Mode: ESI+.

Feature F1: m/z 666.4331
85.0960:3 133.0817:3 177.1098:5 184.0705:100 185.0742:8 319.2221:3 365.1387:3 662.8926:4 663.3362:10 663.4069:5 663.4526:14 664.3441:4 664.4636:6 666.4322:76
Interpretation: Composition C33H65NO10P+; not identified further. (p = 0.99). RT = 283 s.
Annotated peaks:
  177.1098: C8H17O4+
  666.4322: C33H65NO10P+ precursor

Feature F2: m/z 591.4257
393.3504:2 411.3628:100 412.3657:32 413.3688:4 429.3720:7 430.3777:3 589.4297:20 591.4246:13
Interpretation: Likely formula C35H58O7 ([M+H]+, ion C35H59O7+). (p = 0.95). RT = 315 s.
Annotated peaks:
  411.3628: C29H47O+
  429.3720: C29H49O2+
  591.4246: C35H59O7+ precursor
Possible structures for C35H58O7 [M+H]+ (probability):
  CCC(CCC(C)C1CCC2C3C(=O)C=C4CC(OC5OC(CO)C(O)C(O)C5O)CCC4(C)C3CCC12C)C(C)C 47%
  other 53%

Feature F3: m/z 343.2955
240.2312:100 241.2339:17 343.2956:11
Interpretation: Composition C19H39N2O3+; not identified further. (p = 0.99). RT = 219 s.
Annotated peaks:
  240.2312: C15H30NO+
  343.2956: C19H39N2O3+ precursor

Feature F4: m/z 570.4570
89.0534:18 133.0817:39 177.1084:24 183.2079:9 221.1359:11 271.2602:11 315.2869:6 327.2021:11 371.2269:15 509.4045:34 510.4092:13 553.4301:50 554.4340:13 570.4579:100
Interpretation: Likely formula C29H60O9 ([M+NH4]+, ion C29H64NO9+). (p = 0.95). RT = 298 s.
Annotated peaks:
  183.2079: C13H27+
  221.1359: C10H21O5+
  271.2602: C17H35O2+
  327.2021: C14H31O8+
  371.2269: C16H35O9+
  509.4045: C27H57O8+ (loss of C2H7NO)
  553.4301: C29H61O9+ (loss of NH3)
  570.4579: C29H64NO9+ precursor
Possible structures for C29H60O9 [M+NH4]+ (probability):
  CCCCCCCCCCCCCOCCOCCOCCOCCOCCOCCOCCOCCO 28%
  CC(C)CCCCCCCCCCOCCOCCOCCOCCOCCOCCOCCOCCO 10%
  other 62%

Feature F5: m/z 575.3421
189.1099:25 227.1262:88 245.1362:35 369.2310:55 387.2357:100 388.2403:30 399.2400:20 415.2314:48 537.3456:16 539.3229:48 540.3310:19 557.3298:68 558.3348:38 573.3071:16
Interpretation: Likely formula C29H50O11 ([M+H]+, ion C29H51O11+). (p = 0.93). RT = 237 s.
Annotated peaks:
  189.1099: C9H17O4+
  227.1262: C12H19O4+
  245.1362: C12H21O5+
  387.2357: C20H35O7+
  399.2400: C21H35O7+
  415.2314: C21H35O8+
  539.3229: C29H47O9+ (loss of 2 H2O)
  557.3298: C29H49O10+ (loss of H2O)

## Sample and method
Organism or sample type: Homo sapiens
Acquired on: maXis
Clinical group: healthy
Material: skin
Project: DrugMetabolism
